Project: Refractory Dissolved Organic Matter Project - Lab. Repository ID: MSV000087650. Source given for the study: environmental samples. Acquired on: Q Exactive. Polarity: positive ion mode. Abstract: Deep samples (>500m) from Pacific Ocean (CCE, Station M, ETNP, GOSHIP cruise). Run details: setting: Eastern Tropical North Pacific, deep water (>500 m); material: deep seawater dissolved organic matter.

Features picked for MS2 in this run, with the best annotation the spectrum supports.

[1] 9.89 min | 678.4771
strong (>30%): 89.0592 [C4H9O2+] 133.0854 [C6H13O3+] 247.2048 [C17H27O+] 291.2309 [C19H31O2+]
medium (5-30%): 71.0850 [C5H11+] 85.1006 [C6H13+] 87.0435 [C4H7O2+] 107.0698 [C4H11O3+] 121.0643 [C8H9O+] 130.0857 131.0699 [C6H11O3+] 147.0800 [C10H11O+] 149.0956 [C10H13O+] 165.0904 [C10H13O2+] 177.1116 [C8H17O4+] 191.1063 [C12H15O2+] 209.1165 [C12H17O3+] 273.2210 [C19H29O+]
weak (<5%): 57.0695 [C4H9+] 135.0800 163.1116 [C11H15O+] 167.1058 175.0966 193.1217 207.1368 211.1323 292.2344 335.2573
-> Ion formula C35H68NO11+; adduct and structure open. Class: Phenol ethers.

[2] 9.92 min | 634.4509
strong (>30%): 89.0592 [C4H9O2+] 133.0854 [C6H13O3+] 247.2049 [C17H27O+] 291.2309 [C19H31O2+]
medium (5-30%): 71.0851 [C5H11+] 85.1006 [C6H13+] 87.0436 [C4H7O2+] 107.0697 [C4H11O3+] 121.0642 [C8H9O+] 130.0858 131.0697 [C6H11O3+] 147.0798 [C10H11O+] 149.0958 [C10H13O+] 163.1109 [C11H15O+] 165.0904 [C10H13O2+] 177.1115 [C8H17O4+] 191.1064 [C12H15O2+] 209.1164 [C12H17O3+] 273.2198 [C19H29O+]
weak (<5%): 57.0695 [C4H9+] 135.0795 167.1059 193.1213 211.1321 235.1321 289.2512 317.2453 335.2600
-> Ion formula C33H64NO10+; adduct and structure open.

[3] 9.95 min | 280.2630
strong (>30%): 245.2258 [C18H29+ (H2O + NH3 lost)] 263.2364 [C18H31O+ (NH3 lost)] 280.2628 [C18H34NO+ precursor]
medium (5-30%): 81.0694 [C6H9+] 83.0852 [C6H11+] 95.0851 [C7H11+] 97.1007 [C7H13+] 100.0752 [C5H10NO+] 109.1008 [C8H13+] 114.0909 [C6H12NO+] 121.1007 [C9H13+] 123.1165 [C9H15+] 128.1067 [C7H14NO+] 133.1007 [C10H13+] 135.1164 [C10H15+] 137.1321 [C10H17+] 142.1223 [C8H16NO+] 147.1164 [C11H15+] 149.1321 [C11H17+] 151.1476 [C11H19+] 156.1378 [C9H18NO+] 161.1321 163.1476 [C12H19+] 165.1632 [C12H21+] 175.1477 179.1789 [C13H23+] 189.1632 221.2257 [C16H29+ (C2H5NO lost)]
-> Ion formula C18H34NO+; adduct and structure open.

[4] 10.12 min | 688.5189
strong (>30%): 89.0593 [C4H9O2+] 133.0855 [C6H13O3+]
medium (5-30%): 57.0695 [C4H9+] 71.0850 [C5H11+] 73.0644 [C4H9O+] 85.1007 [C6H13+] 87.0436 [C4H7O2+] 107.0696 [C4H11O3+] 117.0908 [C6H13O2+] 130.0854 177.1117 [C8H17O4+]
weak (<5%): 131.0693 [C6H11O3+] 135.1013 547.4749
-> Ion C34H74NO12+, likely [M+NH4]+ of C34H70O12; structure open. Class: Organooxygen compounds.
Possible structures for C34H70O12 [M+NH4]+ (probability): CCCCCCCCCCCCOCCOCCOCCOCCOCCOCCOCCOCCOCCOCCOCCO (0.56) | other (0.44)

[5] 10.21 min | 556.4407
strong (>30%): 89.0591 [C4H9O2+] 133.0853 [C6H13O3+]
medium (5-30%): 58.9198 64.9678 71.0856 [C5H11+] 85.1006 [C6H13+] 101.1121 105.0684 117.0909 [C6H13O2+] 154.0984 169.1945 [C12H25+] 177.1123 [C8H17O4+] 186.1302 215.7983 238.0293 256.0384 464.8175 491.5752
weak (<5%): 58.9787 101.0935 107.0701 [C4H11O3+] 110.9863 113.9761 144.8952 170.9469 201.1262 [C14H17O+] 516.2162 526.9100
-> Ion C28H62NO9+, likely [M+NH4]+ of C28H58O9; structure open. Class: Organooxygen compounds.
Possible structures for C28H58O9 [M+NH4]+ (probability): Octaethylene glycol monododecyl ether, CCCCCCCCCCCCOCCOCCOCCOCCOCCOCCOCCOCCO (0.49) | other (0.51)

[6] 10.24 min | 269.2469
strong (>30%): 135.1165 [C10H15+] 149.1321 219.2102 [C16H27+ (CH6O2 lost)] 237.2207 [C16H29O+ (CH4O lost)]
medium (5-30%): 69.0696 [C5H9+] 71.0852 [C5H11+] 81.0695 [C6H9+] 83.0851 [C6H11+] 93.0695 [C7H9+] 95.0851 [C7H11+] 97.0643 [C6H9O+] 97.1008 [C7H13+] 107.0851 [C8H11+] 109.1008 [C8H13+] 111.0800 [C7H11O+] 111.1163 [C8H15+] 121.1007 [C9H13+] 123.1164 [C9H15+] 125.0956 [C8H13O+] 125.1320 [C9H17+] 137.1322 [C10H17+] 139.1114 [C9H15O+] 153.1271 [C10H17O+] 163.1477 167.1427 [C11H19O+] 177.1633 181.1581 [C12H21O+ (C5H12O lost)] 209.1322
-> Ion formula C17H33O2+; adduct and structure open. Class: Fatty Acyls.
Possible structures for C17H34O3 [M+H-H2O]+ (probability): methyl 7-hydroxyhexadecanoate, CCCCCCCCCC(O)CCCCCC(=O)OC (0.07) | methyl 10-hydroxyhexadecanoate, CCCCCCC(O)CCCCCCCCC(=O)OC (0.07) | methyl 8-hydroxyhexadecanoate, CCCCCCCCC(O)CCCCCCC(=O)OC (0.06) | methyl 6-hydroxyhexadecanoate, CCCCCCCCCCC(O)CCCCC(=O)OC (0.05) | methyl 9-hydroxyhexadecanoate, CCCCCCCC(O)CCCCCCCC(=O)OC (0.03) | other (0.72)

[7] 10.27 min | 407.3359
strong (>30%): 89.0592 133.0854
medium (5-30%): 57.0695 [C4H9+] 71.0851 [C5H11+] 85.1007 [C6H13+] 107.0697 130.0859 151.0960 [C6H15O4+] 177.1116 239.1485 [C10H23O6+]
weak (<5%): 73.0643 [C4H9O+] 83.0850 [C6H11+] 87.0431 [C4H7O2+] 97.1006 [C7H13+] 99.1158 [C7H15+] 119.0845 195.1214 [C8H19O5+] 277.1573 333.1823 347.1990 375.1934
-> Formula C22H46O6, ion [M+H]+. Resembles Laureth-5 (C(COCCOCCCCCCCCCCCC)OCCOCCOCCO) but not peak for peak; possibly an isomer. Chain isomers are possible. Compound class: Organic oxygen compounds / Organooxygen compounds.

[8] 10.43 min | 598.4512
strong (>30%): 87.0435 [C4H7O2+] 255.2310 [C16H31O2+]
medium (5-30%): 71.0851 [C5H11+] 85.1007 [C6H13+] 89.0592 [C4H9O2+] 133.0854 [C6H13O3+]
weak (<5%): 57.0702 [C4H9+] 117.0905 [C6H13O2+] 131.0697 [C6H11O3+] 177.1112 [C8H17O4+] 219.1227 [C10H19O5+]
-> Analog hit: Polidocanol | CCCCCCCCCCCCOCCOCCOCCOCCOCCOCCOCCOCCOCCO | [M+NH4]+ | delta -2.0157 | -H2. Likely C30H60O10, observed as [M+NH4]+. The formula is firmer than the structure.
